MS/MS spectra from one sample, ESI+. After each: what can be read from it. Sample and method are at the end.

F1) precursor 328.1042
110.0713	15.9 "C5H8N3+"
120.0555	38.5 "C6H6N3+"
121.8411	2.4
135.0439	5.5 "C8H7O2+"
135.0663	8.5 "C6H7N4+"
162.0768	12.4
212.0822	4.4 "C12H10N3O+"
220.2313	2.4
232.1080	6.8 "C12H14N3O2+ loss of C3N2O2"
242.0925	31.1 "C13H12N3O2+ loss of C2H2N2O2"
257.1030	3.4 "C13H13N4O2+ loss of C2HNO2"
260.1028	10.8 "C13H14N3O3+ loss of C2N2O"
284.1140	41.2 "C14H14N5O2+ loss of CO2"
328.1039	100.0 "precursor"
Which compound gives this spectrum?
C15H14N5O4+; most likely C15H13N5O4 as [M+H]+. No structure assigned. Elutes at 83 s.

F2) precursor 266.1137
57.0452	11.3 "C2H5N2+"
59.0213	6.0
74.0716	45.4
84.1013	6.5
129.9065	6.2
135.0434	8.4 "C8H7O2+"
164.0705	14.3 "C9H10NO2+"
172.9247	5.9
175.0391	60.8 "C10H7O3+ loss of C2H9N3O"
178.0868	6.5 "C10H12NO2+ loss of C2H4N2O2"
206.0811	34.4 "C11H12NO3+ loss of CH4N2O"
248.1028	24.4 "C12H14N3O3+ loss of H2O"
257.8087	7.1
266.1134	100.0 "precursor"
Identity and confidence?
C12H16N3O4+; most likely C12H15N3O4 as [M+H]+. No structure assigned. Elutes at 84 s.

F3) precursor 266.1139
57.0451	6.3 "C2H5N2+"
74.0715	38.1
124.1501	3.4
135.0441	15.3 "C8H7O2+"
164.0711	11.3 "C9H10NO2+"
175.0388	15.9 "C10H7O3+ loss of C2H9N3O"
206.0815	18.8 "C11H12NO3+ loss of CH4N2O"
248.1027	20.7 "C12H14N3O3+ loss of H2O"
249.0342	4.1
266.1140	100.0 "precursor"
What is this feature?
C12H16N3O4+; most likely C12H15N3O4 as [M+H]+. No structure assigned. Elutes at 110 s.

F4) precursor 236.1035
57.0453	15.2 "C2H5N2+"
74.0716	100.0
75.0556	2.2
86.0965	1.6
135.0441	23.1 "C8H7O2+"
180.0656	8.0 "C9H10NO3+ loss of C2H4N2"
219.0767	2.3
236.1032	34.0 "precursor"
What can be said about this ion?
Best formula C11H13N3O3 as [M+H]+; not identified further. Elutes at 130 s.

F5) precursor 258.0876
70.0656	4.5
72.0812	4.4
84.0811	4.7
86.0966	3.8
174.0544	10.2 "C10H8NO2+ loss of C3H4N2O"
188.0704	5.3 "C11H10NO2+ loss of C2H2N2O"
200.0820	20.3 "C11H10N3O+ loss of C2H2O2"
225.2078	2.9
228.0770	14.1 "C12H10N3O2+ loss of CH2O"
230.0922	8.5 "C12H12N3O2+ loss of CO"
241.0840	5.4 "C13H11N3O2+•"
243.0638	53.2 "C12H9N3O3+•"
243.0875	4.6
258.0875	100.0 "precursor"
What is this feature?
C13H12N3O3+; most likely C13H11N3O3 as [M+H]+. No structure assigned. Elutes at 133 s.

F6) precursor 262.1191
50.0534	1.8
70.0655	3.4 "C4H8N+"
96.0555	2.0
109.9667	2.3
112.0869	33.5 "C5H10N3+"
119.9612	2.1
135.0447	2.7
140.0818	69.5 "C6H10N3O+"
157.1324	2.2
244.1078	19.1 "C13H14N3O2+ loss of H2O"
262.1187	100.0 "precursor"
Annotation?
Composition C13H16N3O3+; not identified further. Elutes at 137 s.

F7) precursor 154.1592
55.0548	14.0 "C4H7+ loss of C6H13N"
56.0500	6.0 "C3H6N+ loss of C7H14"
67.0546	32.2 "C5H7+ loss of C5H13N"
69.0702	24.3 "C5H9+ loss of C5H11N"
70.0655	3.1
72.0811	2.6
79.0544	5.3 "C6H7+ loss of C4H13N"
81.0701	92.6 "C6H9+ loss of C4H11N"
83.0856	4.7 "C6H11+ loss of C4H9N"
84.0809	5.7 "C5H10N+ loss of C5H10"
93.0698	2.3
95.0856	92.1 "C7H11+ loss of C3H9N"
98.0964	3.2
154.1591	100.0 "precursor"
Identity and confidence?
Composition C10H20N+; not identified further. Elutes at 138 s.

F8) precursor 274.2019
54.9682	6.5
67.0545	12.0 "C5H7+"
79.0545	8.9 "C6H7+"
81.0702	19.7 "C6H9+"
83.0856	6.8 "C6H11+"
84.0809	8.4 "C5H10N+"
93.0701	9.9 "C7H9+"
95.0855	27.2 "C7H11+"
107.0854	7.8 "C8H11+"
109.1013	6.9 "C8H13+"
238.1805	18.0 "C14H24NO2+ loss of 2 H2O"
250.9424	8.0
256.1909	81.7 "C14H26NO3+ loss of H2O"
274.2014	100.0 "precursor"
What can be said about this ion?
C14H28NO4+; most likely C14H27NO4 as [M+H]+. No structure assigned. Elutes at 156 s.

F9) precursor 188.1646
69.0703	14.6 "C5H9+"
70.0655	2.8
79.0548	2.9
81.0699	2.7
83.0858	3.0
91.8652	3.1
93.0702	5.2 "C7H9+ loss of C3H13NO2"
95.0858	2.8
97.0652	3.3
107.0852	5.7 "C8H11+ loss of C2H11NO2"
111.1173	3.3
135.1168	7.9 "C10H15+ loss of 2 H2O + NH3"
170.1541	100.0 "C10H20NO+ loss of H2O"
188.1646	46.3 "precursor"
What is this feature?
Composition C10H22NO2+; not identified further. Elutes at 162 s.

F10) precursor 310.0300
80.0498	11.4 "C5H6N+"
86.0967	2.8
96.0556	3.8 "C4H6N3+"
110.0713	11.1 "C5H8N3+"
122.0713	100.0 "C6H8N3+"
139.0978	5.0 "C6H11N4+"
165.0778	2.1 "C7H9N4O+"
171.9388	2.2 "C5H3BrNO+"
310.0293	5.0 "precursor"
Identity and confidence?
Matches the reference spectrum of N-[3-(2-amino-1H-imidazol-5-yl)prop-2-enyl]-4-bromo-1H-pyrrole-2-carboxamide. Formula C11H12BrN5O, ion [M+H]+, structure Nc1nc(C=CCNC(=O)c2cc(Br)c[nH]2)c[nH]1. Belongs to Organic acids and derivatives / Carboxylic acids and derivatives. Elutes at 168 s.

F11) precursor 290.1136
60.0336	1.3
82.9877	1.2
136.0505	100.0 "C6H6N3O+"
168.0766	33.3 "C7H10N3O2+"
258.0874	45.1 "C13H12N3O3+ loss of CH4O"
281.2455	1.5
290.1133	95.0 "precursor"
Annotation?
C14H16N3O4+; most likely C14H15N3O4 as [M+H]+. No structure assigned. Elutes at 169 s.

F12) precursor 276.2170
54.8967	5.6
55.0548	4.6 "C4H7+"
55.9175	5.1
69.0704	6.8 "C5H9+"
81.0701	12.5 "C6H9+"
83.0856	10.3 "C6H11+"
95.0857	13.9 "C7H11+"
104.0705	10.4 "C4H10NO2+"
155.1938	6.1
196.2056	12.0 "C13H26N+ loss of CH4O4"
197.2348	6.7
240.1960	10.0 "C14H26NO2+ loss of 2 H2O"
258.2062	54.4 "C14H28NO3+ loss of H2O"
276.2172	100.0 "precursor"
What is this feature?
Composition C14H30NO4+; not identified further. Elutes at 171 s.
Candidates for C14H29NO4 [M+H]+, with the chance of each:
0.06 2-(hydroxymethyl)-6-(8-hydroxyoctyl)piperidine-3,5-diol, OCCCCCCCCC1NC(CO)C(O)CC1O
0.04 CCCCCCCCC(O)C1NC(CO)C(O)C1O
0.90 other

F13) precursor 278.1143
57.0452	6.8 "C2H5N2+"
132.0443	1.3
135.0440	2.1
142.0612	2.1
160.0393	5.0 "C9H6NO2+"
162.0548	1.7
188.0818	6.8 "C10H10N3O+ loss of C3H6O3"
189.0658	1.2
194.0811	9.3 "C10H12NO3+ loss of C3H4N2O"
201.0658	1.9
216.0768	11.8 "C11H10N3O2+ loss of C2H6O2"
246.0874	100.0 "C12H12N3O3+ loss of CH4O"
278.1136	11.2 "precursor"
Identity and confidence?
C13H16N3O4+; most likely C13H15N3O4 as [M+H]+. No structure assigned. Elutes at 172 s.

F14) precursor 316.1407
102.0913	7.3 "C5H12NO+"
110.0709	12.4 "C5H8N3+"
135.0439	8.9 "C8H7O2+"
135.0664	38.1 "C6H7N4+"
160.0593	6.5
163.0615	11.2 "C7H7N4O+"
169.0162	6.4
194.1036	21.5 "C8H12N5O+"
257.1033	53.4 "C13H13N4O2+ loss of C2H5NO"
285.0982	100.0 "C14H13N4O3+ loss of CH5N"
305.8464	7.7
316.1400	84.8 "precursor"
What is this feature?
Composition C15H18N5O3+; not identified further. Elutes at 173 s.

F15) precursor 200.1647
55.0548	6.3 "C4H7+"
67.0546	13.4 "C5H7+"
69.0702	9.6 "C5H9+"
81.0700	37.9 "C6H9+"
83.0856	6.8 "C6H11+"
91.0542	5.4 "C7H7+"
95.0856	18.5 "C7H11+"
105.0699	6.6 "C8H9+ loss of C3H13NO2"
123.1168	16.7 "C9H15+ loss of C2H7NO2"
147.1169	7.0 "C11H15+ loss of 2 H2O + NH3"
154.1593	11.9
156.1744	6.7
182.1540	96.4 "C11H20NO+ loss of H2O"
200.1645	100.0 "precursor"
Which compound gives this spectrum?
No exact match. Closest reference: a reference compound, CCCC(C)CC(CN)CC(=O)O ([M+H]+ 188.1645), shifted by +12.0000 (+C). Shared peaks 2, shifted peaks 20. So [M+H]+ of C11H21NO2. The scaffold is a hypothesis. Elutes at 175 s.

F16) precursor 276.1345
104.0706	1.7
124.0869	100.0 "C6H10N3+"
135.0439	1.7
154.0975	13.3 "C7H12N3O+"
161.0595	1.2
186.1027	1.5
216.1138	2.7
242.0918	1.9
244.1081	69.0 "C13H14N3O2+ loss of CH4O"
276.1343	88.5 "precursor"
Identity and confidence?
C14H18N3O3+; most likely C14H17N3O3 as [M+H]+. No structure assigned. Class: Benzodioxoles. Elutes at 181 s.

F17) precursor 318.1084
73.0287	20.8 "C3H5O2+"
80.0547	8.5
89.0599	47.3 "C4H9O2+"
110.0708	12.9 "C5H8N3+"
133.0859	15.3
138.0660	8.1 "C6H8N3O+"
152.0818	100.0 "C7H10N3O+"
219.7472	6.1
274.1186	75.9 "C14H16N3O3+ loss of CO2"
318.1067	6.4 "precursor"
What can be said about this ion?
Best formula C15H15N3O5 as [M+H]+; not identified further. Elutes at 186 s.

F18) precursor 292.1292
57.0453	16.3 "C2H5N2+"
72.0446	2.6 "C3H6NO+"
85.8746	1.6
136.0610	2.3 "C4H10NO4+"
161.0472	12.8 "C9H7NO2+•"
217.0840	10.2 "C11H11N3O2+•"
221.0677	3.1
245.0538	2.4
245.0795	49.2 "C12H11N3O3+•"
260.0783	16.2 "C13H12N2O4+•"
260.1031	17.0 "C13H14N3O3+ loss of CH4O"
275.1029	19.8 "C14H15N2O4+ loss of NH3"
277.1063	2.8
292.1288	100.0 "precursor"
Identity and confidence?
C14H18N3O4+; most likely C14H17N3O4 as [M+H]+. No structure assigned. Elutes at 198 s.

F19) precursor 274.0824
51.0628	1.5
81.9011	1.8
124.0505	10.0 "C5H6N3O+"
142.0610	14.1 "C5H8N3O2+"
142.0977	1.5
149.0227	2.6
152.0455	100.0 "C6H6N3O2+"
170.0561	97.3 "C6H8N3O3+"
174.1694	1.8
216.8927	1.9
246.0877	4.9 "C12H12N3O3+ loss of CO"
274.0820	34.1 "precursor"
Which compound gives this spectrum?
C13H12N3O4+; most likely C13H11N3O4 as [M+H]+. No structure assigned. Class: Benzodioxoles. Elutes at 199 s.

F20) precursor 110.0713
56.0499	6.1 "C3H6N+ loss of C2H2N2"
68.0498	12.9 "C4H6N+ loss of CH2N2"
68.9355	1.2
68.9431	3.2
69.0451	78.3 "C3H5N2+ loss of C2H3N"
77.9989	7.7
83.0606	18.5 "C4H7N2+ loss of HCN"
87.0042	49.6
90.9479	2.4
93.0448	5.0 "C5H5N2+ loss of NH3"
96.0093	5.8
100.0244	2.6
105.0033	5.5
110.0713	100.0 "precursor"
Which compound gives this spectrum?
Composition C5H8N3+; not identified further. May be an in-source fragment. Elutes at 201 s.

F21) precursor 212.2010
55.0547	8.8 "C4H7+"
56.0500	8.9 "C3H6N+"
67.0546	42.5 "C5H7+"
79.0545	21.0 "C6H7+"
81.0701	50.0 "C6H9+"
83.0856	7.1 "C6H11+"
93.0700	31.2 "C7H9+"
95.0856	100.0 "C7H11+"
107.0855	17.5 "C8H11+"
109.1012	24.7 "C8H13+"
121.1013	20.5
135.1169	16.4 "C10H15+ loss of C3H11NO"
194.1904	74.5 "C13H24N+ loss of H2O"
212.2009	7.8 "precursor"
Annotation?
C13H26NO+; most likely C13H25NO as [M+H]+. No structure assigned. Elutes at 204 s.

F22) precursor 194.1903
55.0547	6.5 "C4H7+"
56.0500	9.1 "C3H6N+"
58.0656	12.1 "C3H8N+"
67.0546	28.6 "C5H7+"
79.0544	18.5 "C6H7+"
81.0701	34.5 "C6H9+"
93.0699	22.2 "C7H9+"
95.0856	73.5 "C7H11+ loss of C6H13N"
107.0856	15.4 "C8H11+ loss of C5H13N"
109.1013	18.6 "C8H13+ loss of C5H11N"
121.1012	15.1
135.0440	41.6
135.1168	9.7 "C10H15+ loss of C3H9N"
194.1903	100.0 "precursor"
What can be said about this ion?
Composition C13H24N+; not identified further. Co-elutes with F21, which gives this ion as a fragment: possibly formed in the source. Elutes at 204 s.

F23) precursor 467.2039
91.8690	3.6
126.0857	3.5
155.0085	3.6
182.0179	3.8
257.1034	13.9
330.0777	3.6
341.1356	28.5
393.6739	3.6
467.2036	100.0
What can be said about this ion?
Unknown. Elutes at 205 s.

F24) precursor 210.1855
56.0500	7.3 "C3H6N+"
67.0546	18.0 "C5H7+"
71.0495	9.7 "C4H7O+"
79.0543	10.4 "C6H7+"
81.0701	20.7 "C6H9+"
93.0699	23.0 "C7H9+"
95.0855	22.4 "C7H11+"
97.0648	7.5 "C6H9O+"
107.0855	12.6 "C8H11+"
109.1012	11.9 "C8H13+"
133.1010	6.7 "C10H13+ loss of C3H11NO"
135.1168	20.2 "C10H15+ loss of C3H9NO"
168.1747	7.6 "C11H22N+ loss of C2H2O"
210.1852	100.0 "precursor"
Identity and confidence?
C13H24NO+; most likely C13H23NO as [M+H]+. No structure assigned. Elutes at 207 s.

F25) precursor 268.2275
55.0548	21.5 "C4H7+"
67.0546	33.1 "C5H7+"
79.0547	18.4 "C6H7+"
81.0701	42.7 "C6H9+"
91.0543	11.1 "C7H7+"
93.0702	22.3 "C7H9+"
95.0492	14.7 "C6H7O+"
95.0855	45.3 "C7H11+"
105.0699	10.9 "C8H9+"
107.0856	10.7 "C8H11+"
196.1695	42.9 "C12H22NO+ loss of C4H8O"
214.1803	71.2 "C12H24NO2+ loss of C4H6"
250.2163	30.7 "C16H28NO+ loss of H2O"
268.2272	100.0 "precursor"
Which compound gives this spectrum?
Composition C16H30NO2+; not identified further. Elutes at 213 s.

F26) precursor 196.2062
55.0548	16.4 "C4H7+"
56.0500	1.1 "C3H6N+"
67.0546	16.2 "C5H7+"
69.0702	11.2 "C5H9+"
79.0545	2.0 "C6H7+"
81.0701	22.4 "C6H9+"
83.0857	13.7 "C6H11+"
93.0698	1.2 "C7H9+"
95.0856	24.7 "C7H11+"
97.1012	10.4 "C7H13+ loss of C6H13N"
109.1013	11.5 "C8H13+ loss of C5H13N"
123.1168	3.8 "C9H15+ loss of C4H11N"
137.1324	1.0 "C10H17+ loss of C3H9N"
196.2060	100.0 "precursor"
Which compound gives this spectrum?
Composition C13H26N+; not identified further. Elutes at 219 s.

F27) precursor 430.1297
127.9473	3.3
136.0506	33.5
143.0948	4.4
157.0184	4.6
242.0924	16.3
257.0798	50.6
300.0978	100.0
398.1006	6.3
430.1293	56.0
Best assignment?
Unknown. Elutes at 224 s.

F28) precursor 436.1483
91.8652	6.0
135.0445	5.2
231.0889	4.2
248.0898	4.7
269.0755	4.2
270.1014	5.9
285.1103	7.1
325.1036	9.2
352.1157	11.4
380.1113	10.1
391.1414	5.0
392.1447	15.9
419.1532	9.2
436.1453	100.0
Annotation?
Unassigned. Elutes at 224 s.

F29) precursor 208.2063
55.0548	8.7 "C4H7+"
67.0547	35.5 "C5H7+"
69.0703	9.9 "C5H9+"
79.0545	17.2 "C6H7+"
81.0701	38.3 "C6H9+"
86.0602	11.2
93.0699	22.0 "C7H9+"
95.0856	57.0 "C7H11+"
107.0856	14.5 "C8H11+"
109.1013	39.7 "C8H13+ loss of C6H13N"
121.1012	11.9
135.1166	10.6 "C10H15+ loss of C4H11N"
149.0599	9.6
208.2061	100.0 "precursor"
What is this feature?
C14H26N+; most likely C14H25N as [M+H]+. No structure assigned. Elutes at 226 s.

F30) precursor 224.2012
55.0547	4.8 "C4H7+"
67.0546	15.1 "C5H7+"
69.0703	10.5 "C5H9+"
79.0545	15.8 "C6H7+"
81.0701	23.8 "C6H9+"
91.0543	13.5 "C7H7+"
93.0700	16.1 "C7H9+"
95.0856	19.3 "C7H11+"
105.0701	4.8 "C8H9+"
107.0856	8.0 "C8H11+"
119.0854	7.8 "C9H11+"
121.1014	5.6
133.1012	5.5
224.2011	100.0 "precursor"
What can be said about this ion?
Composition C14H26NO+; not identified further. Elutes at 230 s.

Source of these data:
Source given for the study: environmental samples
MS platform: Q Exactive
Study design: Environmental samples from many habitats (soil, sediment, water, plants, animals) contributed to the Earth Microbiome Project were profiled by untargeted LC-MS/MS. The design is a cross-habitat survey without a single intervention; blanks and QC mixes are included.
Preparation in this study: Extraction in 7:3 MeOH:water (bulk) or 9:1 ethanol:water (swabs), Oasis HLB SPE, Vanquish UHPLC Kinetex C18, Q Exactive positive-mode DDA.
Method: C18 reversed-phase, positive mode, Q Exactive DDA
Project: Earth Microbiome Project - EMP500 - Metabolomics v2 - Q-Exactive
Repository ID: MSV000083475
